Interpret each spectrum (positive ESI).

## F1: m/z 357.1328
118.077 (186) | 137.060 (293) [C8H9O2+] | 161.096 (999) [C11H13O+ (loss of C9H8O5)] | 162.099 (138) | 176.119 (289) | 177.091 (453) [C11H13O2+ (loss of C9H8O4)] | 203.070 (114) [C12H11O3+ (loss of C8H10O3)] | 249.184 (842) | 250.187 (210) | 339.083 (207)
ID: Ion formula C20H21O6+; adduct and structure open. Estimated probability 0.94. Eluted at 549 s.
Candidates, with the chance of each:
- Pluviatilol, COc1cc(C2OCC3C(c4ccc5c(c4)OCO5)OCC23)ccc1O as [M+H]+ 8%
- 6-hydroxypinoresinol, COc1cc(C2OCC3C2COC3(O)c2ccc(O)c(OC)c2)ccc1O as [M+H-H2O]+ 4%
- Balanophonin, COc1cc(C2Oc3c(OC)cc(C=CC=O)cc3C2CO)ccc1O as [M+H]+ 4%
- something else 84%

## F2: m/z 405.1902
131.049 (63) [C9H7O+] | 133.065 (170) [C9H9O+] | 147.044 (321) [C9H7O2+] | 161.060 (356) [C10H9O2+] | 163.075 (133) [C10H11O2+] | 167.070 (999) [C9H11O3+] | 179.070 (727) [C10H11O3+] | 193.086 (213) [C11H13O3+] | 203.070 (164) [C12H11O3+] | 243.065 (165) [C14H11O4+ (loss of C8H18O3)]
ID: Ion formula C22H29O7+; adduct and structure open. Estimated probability 1.00. Eluted at 549 s.
Candidates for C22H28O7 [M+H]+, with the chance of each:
- COCC=Cc1ccc(OC(CO)C(OC)c2ccc(O)c(OC)c2)c(OC)c1 4%
- C=CCc1cc(OC)c(OC(C)C(O)c2cc(OC)c(O)c(OC)c2)c(OC)c1 4%
- COCC=Cc1ccc(OC(COC)C(O)c2ccc(O)c(OC)c2)c(OC)c1 4%
- something else 88%

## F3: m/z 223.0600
113.964 (80) | 141.958 (97) | 147.044 (34) | 149.023 (999) [C8H5O3+ (loss of C3H6O2)] | 150.026 (44) | 161.060 (69) [C10H9O2+ (loss of CH2O3)] | 177.054 (92) [C10H9O3+ (loss of CH2O2)] | 190.026 (133) | 208.036 (140) | 223.060 (881) [precursor]
ID: C11H11O5+; most likely C11H10O5 as [M+H]+. No structure assigned. Estimated probability 0.94. Eluted at 551 s.
Candidates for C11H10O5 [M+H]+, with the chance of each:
- ethyl 2-(1,3-benzodioxol-5-yl)-2-oxoacetate, CCOC(=O)C(=O)c1ccc2c(c1)OCO2 5%
- 2-(2-oxopropoxycarbonyl)benzoic acid, CC(=O)COC(=O)c1ccccc1C(=O)O 4%
- 2-(oxiran-2-ylmethoxycarbonyl)benzoic acid, O=C(O)c1ccccc1C(=O)OCC1CO1 3%
- something else 88%

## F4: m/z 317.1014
91.054 (476) [C7H7+] | 135.044 (475) [C8H7O2+ (loss of C9H10O4)] | 163.039 (216) [C9H7O3+ (loss of C8H10O3)] | 181.049 (526) [C9H9O4+ (loss of C8H8O2)] | 191.070 (999) [C11H11O3+ (loss of C6H6O3)] | 211.075 (340) [C14H11O2+ (loss of C3H6O4)] | 239.070 (554) [C15H11O3+ (loss of C2H6O3)] | 256.072 (230) | 267.065 (306) [C16H11O4+ (loss of CH6O2)] | 285.075 (333) [C16H13O5+ (loss of CH4O)]
ID: Ion formula C17H17O6+; adduct and structure open. Estimated probability 1.00. Eluted at 552 s.

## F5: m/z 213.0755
110.036 (81) | 125.060 (999) [C7H9O2+ (loss of C3H4O3)] | 153.054 (993) [C8H9O3+ (loss of C2H4O2)] | 154.058 (71) | 170.057 (714) | 181.049 (76) [C9H9O4+ (loss of CH4O)] | 183.065 (96) [C9H11O4+ (loss of CH2O)] | 185.081 (160) [C9H13O4+ (loss of CO)] | 198.052 (112) | 213.075 (421) [precursor]
ID: C10H13O5+; most likely C10H12O5 as [M+H]+. No structure assigned. Estimated probability 0.99. Eluted at 554 s.

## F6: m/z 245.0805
105.033 (934) [C7H5O+ (loss of C7H8O3)] | 157.065 (222) [C11H9O+ (loss of C3H4O3)] | 165.091 (259) | 167.034 (193) [C8H7O4+ (loss of C6H6)] | 171.080 (278) [C12H11O+ (loss of C2H2O3)] | 181.065 (167) [C13H9O+ (loss of CH2O2 + H2O)] | 185.059 (464) [C12H9O2+ (loss of C2H4O2)] | 199.075 (999) [C13H11O2+ (loss of CH2O2)] | 227.070 (490) [C14H11O3+ (loss of H2O)] | 245.081 (469) [precursor]
ID: Ion formula C14H13O4+; adduct and structure open. Estimated probability 0.95. Eluted at 555 s.

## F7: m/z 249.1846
117.070 (145) [C9H9+ (loss of C7H16O2)] | 118.078 (266) | 133.064 (34) | 160.125 (44) | 161.096 (999) [C11H13O+ (loss of C5H12O)] | 162.099 (56) | 176.119 (43)
ID: Ion formula C16H25O2+; adduct and structure open. Possibly formed in the source. Estimated probability 0.98. Eluted at 558 s.

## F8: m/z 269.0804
153.070 (51) [C12H9+ (loss of C4H4O4)] | 181.064 (292) [C13H9O+ (loss of C3H4O3)] | 209.059 (402) [C14H9O2+ (loss of C2H4O2)] | 210.064 (55) | 213.091 (390) [C14H13O2+ (loss of C2O2)] | 214.094 (41) | 237.054 (126) [C15H9O3+ (loss of CH4O)] | 241.086 (200) [C15H13O3+ (loss of CO)] | 254.057 (35) | 269.080 (999) [precursor]
ID: C16H13O4+; most likely C16H12O4 as [M+H]+. No structure assigned. Estimated probability 0.99. Eluted at 563 s.

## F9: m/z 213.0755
110.036 (117) | 111.044 (84) [C6H7O2+ (loss of C4H6O3)] | 125.060 (999) [C7H9O2+ (loss of C3H4O3)] | 135.044 (91) [C8H7O2+ (loss of C2H6O3)] | 153.054 (976) [C8H9O3+ (loss of C2H4O2)] | 170.057 (641) | 183.065 (93) [C9H11O4+ (loss of CH2O)] | 185.081 (165) [C9H13O4+ (loss of CO)] | 198.052 (108) | 213.075 (442) [precursor]
ID: C10H13O5+; most likely C10H12O5 as [M+H]+. No structure assigned. Estimated probability 0.97. Eluted at 565 s.

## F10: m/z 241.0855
107.049 (376) [C7H7O+ (loss of C8H6O2)] | 131.049 (999) [C9H7O+ (loss of C6H6O2)] | 147.044 (509) [C9H7O2+ (loss of C6H6O)] | 171.080 (96) [C12H11O+ (loss of C3H2O2)] | 181.064 (101) [C13H9O+ (loss of C2H4O2)] | 195.080 (97) [C14H11O+ (loss of CH2O2)] | 209.059 (104) [C14H9O2+ (loss of CH4O)] | 213.091 (493) [C14H13O2+ (loss of CO)] | 226.062 (96) | 241.086 (879) [precursor]
ID: Ion formula C15H13O3+; adduct and structure open. Possibly formed in the source. Estimated probability 1.00. Eluted at 566 s.

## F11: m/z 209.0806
55.018 (315) [C3H3O+ (loss of C8H10O3)] | 84.960 (383) | 103.054 (141) [C8H7+ (loss of C3H6O4)] | 121.065 (263) [C8H9O+ (loss of C3H4O3)] | 131.049 (147) [C9H7O+ (loss of C2H6O3)] | 145.028 (213) [C9H5O2+ (loss of C2H8O2)] | 149.060 (481) [C9H9O2+ (loss of C2H4O2)] | 177.054 (621) [C10H9O3+ (loss of CH4O)] | 191.070 (301) [C11H11O3+ (loss of H2O)] | 209.081 (999) [precursor]
ID: Ion formula C11H13O4+; adduct and structure open. Estimated probability 1.00. Eluted at 568 s.
Candidates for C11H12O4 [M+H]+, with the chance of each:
- Sinapaldehyde, COc1cc(C=CC=O)cc(OC)c1O 19%
- Methyl ferulate, COC(=O)C=Cc1ccc(O)c(OC)c1 6%
- something else 75%

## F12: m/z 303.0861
105.033 (183) [C7H5O+ (loss of C9H10O5)] | 135.044 (168) [C8H7O2+ (loss of C8H8O4)] | 153.054 (999) [C8H9O3+ (loss of C8H6O3)] | 171.044 (206) [C11H7O2+ (loss of C5H8O4)] | 181.065 (182) [C13H9O+ (loss of C3H6O5)] | 197.059 (160) [C13H9O2+ (loss of C3H6O4)] | 213.090 (211) [C14H13O2+ (loss of C2H2O4)] | 225.054 (208) [C14H9O3+ (loss of C2H6O3)] | 229.085 (269) [C14H13O3+ (loss of C2H2O3)] | 285.075 (345) [C16H13O5+ (loss of H2O)]
ID: C16H15O6+; most likely C16H14O6 as [M+H]+. No structure assigned. Estimated probability 0.91. Eluted at 570 s.

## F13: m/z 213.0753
81.033 (334) [C5H5O+ (loss of C5H8O4)] | 93.070 (128) [C7H9+ (loss of C3H4O5)] | 95.049 (119) [C6H7O+ (loss of C4H6O4)] | 125.060 (999) [C7H9O2+ (loss of C3H4O3)] | 127.076 (131) [C7H11O2+ (loss of C3H2O3)] | 153.055 (977) [C8H9O3+ (loss of C2H4O2)] | 170.057 (736) | 185.059 (144) | 195.138 (140) | 213.076 (367) [precursor]
ID: C10H13O5+; most likely C10H12O5 as [M+H]+. No structure assigned. Estimated probability 0.94. Eluted at 576 s.

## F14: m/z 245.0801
105.034 (999) [C7H5O+ (loss of C7H8O3)] | 139.040 (96) [C7H7O3+ (loss of C7H6O)] | 167.033 (133) [C8H7O4+ (loss of C6H6)] | 185.060 (165) [C12H9O2+ (loss of C2H4O2)] | 199.038 (109) [C12H7O3+ (loss of C2H6O)] | 199.076 (300) [C13H11O2+ (loss of CH2O2)] | 213.055 (408) [C13H9O3+ (loss of CH4O)] | 227.035 (156) | 227.070 (135) [C14H11O3+ (loss of H2O)] | 245.081 (552) [precursor]
ID: Ion formula C14H13O4+; adduct and structure open. Estimated probability 0.98. Eluted at 577 s.

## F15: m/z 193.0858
59.049 (206) [C3H7O+ (loss of C8H6O2)] | 105.070 (213) [C8H9+ (loss of C3H4O3)] | 107.960 (97) | 111.968 (90) | 133.028 (256) [C8H5O2+ (loss of C3H8O)] | 133.065 (698) [C9H9O+ (loss of C2H4O2)] | 135.044 (82) [C8H7O2+ (loss of C3H6O)] | 161.060 (999) [C10H9O2+ (loss of CH4O)] | 162.066 (80) | 193.086 (603) [precursor]
ID: Ion formula C11H13O3+; adduct and structure open. Likely class: Phenols. Estimated probability 1.00. Eluted at 577 s.

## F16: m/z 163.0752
55.054 (73) [C4H7+ (loss of C6H4O2)] | 57.070 (133) | 89.060 (229) | 105.033 (292) [C7H5O+ (loss of C3H6O)] | 107.049 (251) [C7H7O+ (loss of C3H4O)] | 117.070 (66) [C9H9+ (loss of CH2O2)] | 131.049 (117) [C9H7O+ (loss of CH4O)] | 135.080 (231) [C9H11O+ (loss of CO)] | 145.065 (111) [C10H9O+ (loss of H2O)] | 163.075 (999) [precursor]
ID: Ion formula C10H11O2+; adduct and structure open. Possibly formed in the source. Estimated probability 0.99. Eluted at 577 s.

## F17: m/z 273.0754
105.033 (195) [C7H5O+ (loss of C8H8O4)] | 107.049 (416) [C7H7O+ (loss of C8H6O4)] | 137.023 (778) [C7H5O3+ (loss of C8H8O2)] | 147.044 (330) [C9H7O2+ (loss of C6H6O3)] | 153.018 (172) [C7H5O4+ (loss of C8H8O)] | 199.075 (999) [C13H11O2+ (loss of C2H2O3)] | 212.079 (181) | 227.070 (790) [C14H11O3+ (loss of CH2O2)] | 255.065 (227) [C15H11O4+ (loss of H2O)] | 273.075 (399) [precursor]
ID: C15H13O5+; most likely C15H12O5 as [M+H]+. No structure assigned. Estimated probability 1.00. Eluted at 578 s.
Candidates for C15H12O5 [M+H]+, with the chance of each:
- Garbanzol, O=C1c2ccc(O)cc2OC(c2ccc(O)cc2)C1O 49%
- O=C1c2ccc(O)cc2OC1(O)Cc1ccc(O)cc1 7%
- Pinobanksin, O=C1c2c(O)cc(O)cc2OC(c2ccccc2)C1O 3%
- 2,7,4'-trihydroxyisoflavanone, O=C1c2ccc(O)cc2OC(O)C1c1ccc(O)cc1 3%
- something else 38%

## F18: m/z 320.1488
131.049 (627) [C9H7O+ (loss of C8H15NO4)] | 191.070 (627) [C11H11O3+ (loss of C6H11NO2)] | 194.072 (70) | 210.067 (99) | 225.091 (548) [C15H13O2+ (loss of C2H9NO3)] | 253.085 (999) [C16H13O3+ (loss of CH9NO2)] | 254.089 (115) | 270.088 (67) | 285.111 (772) [C17H17O4+ (loss of H2O + NH3)] | 286.115 (73)
ID: C17H22NO5+; most likely C17H18O5 as [M+NH4]+. No structure assigned. Estimated probability 0.96. Eluted at 578 s.

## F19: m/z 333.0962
95.049 (23) | 121.028 (276) [C7H5O2+] | 123.044 (180) [C7H7O2+] | 151.039 (645) [C8H7O3+ (loss of C9H10O4)] | 152.042 (29) | 167.070 (184) [C9H11O3+ (loss of C8H6O4)] | 179.034 (43) [C9H7O4+ (loss of C8H10O3)] | 181.049 (999) [C9H9O4+ (loss of C8H8O3)] | 182.053 (51) | 282.052 (26)
ID: C17H17O7+; most likely C17H16O7 as [M+H]+. No structure assigned. Estimated probability 0.95. Eluted at 579 s.

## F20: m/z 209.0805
107.049 (77) [C7H7O+ (loss of C4H6O3)] | 135.080 (98) [C9H11O+ (loss of C2H2O3)] | 149.060 (163) [C9H9O2+ (loss of C2H4O2)] | 153.054 (177) [C8H9O3+ (loss of C3H4O)] | 163.075 (267) [C10H11O2+ (loss of CH2O2)] | 165.127 (117) | 177.054 (219) [C10H9O3+ (loss of CH4O)] | 181.086 (109) [C10H13O3+ (loss of CO)] | 191.070 (999) [C11H11O3+ (loss of H2O)] | 209.081 (198) [precursor]
ID: C11H13O4+; most likely C11H12O4 as [M+H]+. No structure assigned. Likely class: Benzopyrans. Estimated probability 0.94. Eluted at 580 s.

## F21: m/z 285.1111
131.049 (773) [C9H7O+ (loss of C8H10O3)] | 191.070 (724) [C11H11O3+ (loss of C6H6O)] | 194.073 (133) | 210.067 (238) | 225.091 (836) [C15H13O2+ (loss of C2H4O2)] | 238.062 (146) | 253.086 (999) [C16H13O3+ (loss of CH4O)] | 254.091 (102) | 270.052 (183) | 285.112 (614) [precursor]
ID: Ion formula C17H17O4+; adduct and structure open. Estimated probability 1.00. Eluted at 583 s.

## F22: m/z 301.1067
91.054 (235) [C7H7+] | 119.049 (552) [C8H7O+ (loss of C9H10O4)] | 121.028 (178) [C7H5O2+ (loss of C10H12O3)] | 131.049 (182) [C9H7O+ (loss of C8H10O4)] | 147.044 (999) [C9H7O2+ (loss of C8H10O3)] | 153.055 (296) [C8H9O3+ (loss of C9H8O2)] | 154.062 (755) | 167.070 (379) [C9H11O3+ (loss of C8H6O2)] | 253.085 (164) [C16H13O3+ (loss of CH4O2)] | 283.096 (163) [C17H15O4+ (loss of H2O)]
ID: C17H17O5+; most likely C17H16O5 as [M+H]+. No structure assigned. Estimated probability 0.91. Eluted at 583 s.

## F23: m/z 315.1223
91.054 (99) [C7H7+] | 149.059 (76) [C9H9O2+ (loss of C9H10O3)] | 161.060 (999) [C10H9O2+ (loss of C8H10O3)] | 191.070 (366) [C11H11O3+ (loss of C7H8O2)] | 255.066 (82) [C15H11O4+ (loss of C3H8O)] | 255.100 (117) [C16H15O3+ (loss of C2H4O2)] | 269.080 (141) [C16H13O4+ (loss of C2H6O)] | 283.097 (216) [C17H15O4+ (loss of CH4O)] | 300.063 (268) | 315.122 (190) [precursor]
ID: Ion formula C18H19O5+; adduct and structure open. Estimated probability 0.98. Eluted at 583 s.

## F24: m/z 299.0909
211.075 (29) [C14H11O2+ (loss of C3H4O3)] | 223.039 (190) | 227.070 (32) [C14H11O3+ (loss of C3H4O2)] | 239.070 (57) [C15H11O3+ (loss of C2H4O2)] | 255.065 (74) [C15H11O4+ (loss of C2H4O)] | 267.065 (82) [C16H11O4+ (loss of CH4O)] | 281.079 (33) [C17H13O4+ (loss of H2O)] | 283.060 (88) [C16H11O5+ (loss of CH4)] | 284.067 (102) | 299.091 (999) [precursor]
ID: C17H15O5+; most likely C17H14O5 as [M+H]+. No structure assigned. Estimated probability 0.92. Eluted at 584 s.

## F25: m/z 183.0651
95.049 (487) [C6H7O+ (loss of C3H4O3)] | 97.969 (208) | 98.984 (265) | 113.964 (757) | 123.044 (999) [C7H7O2+ (loss of C2H4O2)] | 140.047 (295) | 141.959 (217) | 153.054 (170) [C8H9O3+ (loss of CH2O)] | 155.070 (177) [C8H11O3+ (loss of CO)] | 183.065 (553) [precursor]
ID: C9H11O4+; most likely C9H10O4 as [M+H]+. No structure assigned. Estimated probability 0.98. Eluted at 586 s.
Candidates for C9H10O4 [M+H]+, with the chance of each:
- Syringaldehyde, COc1cc(C=O)cc(OC)c1O 32%
- something else 68%

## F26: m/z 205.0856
57.070 (47) [C4H9+ (loss of C8H4O3)] | 87.044 (65) [C4H7O2+ (loss of C8H6O)] | 122.105 (56) | 133.065 (55) [C9H9O+ (loss of C3H4O2)] | 140.115 (57) | 145.065 (77) [C10H9O+ (loss of C2H4O2)] | 149.023 (999) [C8H5O3+ (loss of C4H8)] | 173.024 (60) | 173.060 (85) [C11H9O2+ (loss of CH4O)] | 191.033 (219)
ID: Ion formula C12H13O3+; adduct and structure open. Estimated probability 0.92. Eluted at 589 s.
Candidates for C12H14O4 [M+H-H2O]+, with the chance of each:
- Diethyl phthalate, CCOC(=O)c1ccccc1C(=O)OCC 13%
- Monobutyl phthalate, CCCCOC(=O)c1ccccc1C(=O)O 4%
- something else 83%

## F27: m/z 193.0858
105.070 (26) | 131.049 (43) [C9H7O+ (loss of C2H6O2)] | 133.065 (591) [C9H9O+ (loss of C2H4O2)] | 134.068 (30) | 161.060 (999) [C10H9O2+ (loss of CH4O)] | 162.063 (66) | 193.086 (159) [precursor]
ID: Ion formula C11H13O3+; adduct and structure open. Estimated probability 1.00. Eluted at 590 s.

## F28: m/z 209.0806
121.065 (137) [C8H9O+ (loss of C3H4O3)] | 135.080 (120) [C9H11O+ (loss of C2H2O3)] | 149.059 (252) [C9H9O2+ (loss of C2H4O2)] | 153.054 (190) [C8H9O3+ (loss of C3H4O)] | 163.075 (224) [C10H11O2+ (loss of CH2O2)] | 165.128 (110) | 177.054 (428) [C10H9O3+ (loss of CH4O)] | 181.085 (155) [C10H13O3+ (loss of CO)] | 191.070 (999) [C11H11O3+ (loss of H2O)] | 209.080 (298) [precursor]
ID: C11H13O4+; most likely C11H12O4 as [M+H]+. No structure assigned. Estimated probability 0.91. Eluted at 591 s.
Candidates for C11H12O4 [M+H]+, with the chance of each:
- Sinapaldehyde, COc1cc(C=CC=O)cc(OC)c1O 33%
- Methyl ferulate, COC(=O)C=Cc1ccc(O)c(OC)c1 4%
- something else 63%

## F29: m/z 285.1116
131.049 (843) [C9H7O+ (loss of C8H10O3)] | 191.070 (710) [C11H11O3+ (loss of C6H6O)] | 194.072 (161) | 210.067 (203) | 225.056 (230) [C14H9O3+ (loss of C3H8O)] | 225.091 (786) [C15H13O2+ (loss of C2H4O2)] | 229.086 (211) [C14H13O3+ (loss of C3H4O)] | 253.086 (999) [C16H13O3+ (loss of CH4O)] | 270.052 (445) | 285.111 (611) [precursor]
ID: Ion formula C17H17O4+; adduct and structure open. Estimated probability 1.00. Eluted at 593 s.

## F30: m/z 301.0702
154.062 (190) | 167.070 (91) | 199.075 (90) [C13H11O2+ (loss of C3H2O4)] | 213.054 (80) [C13H9O3+ (loss of C3H4O3)] | 241.049 (188) [C14H9O4+ (loss of C2H4O2)] | 245.080 (236) [C14H13O4+ (loss of C2O2)] | 255.065 (297) [C15H11O4+ (loss of CH2O2)] | 269.044 (337) [C15H9O5+ (loss of CH4O)] | 283.060 (93) [C16H11O5+ (loss of H2O)] | 301.070 (999) [precursor]
ID: Ion formula C16H13O6+; adduct and structure open. Estimated probability 0.99. Eluted at 594 s.

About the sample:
Organisms in the study include: Bacteria, Fungi
MS platform: Q Exactive Plus
Study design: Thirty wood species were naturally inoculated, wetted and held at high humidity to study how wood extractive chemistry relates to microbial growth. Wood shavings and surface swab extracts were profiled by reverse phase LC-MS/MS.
Sample metadata: extract: 50% methanol soak; material: wood shavings extract; method: reverse phase LC-MS/MS, Q Exactive Plus
Data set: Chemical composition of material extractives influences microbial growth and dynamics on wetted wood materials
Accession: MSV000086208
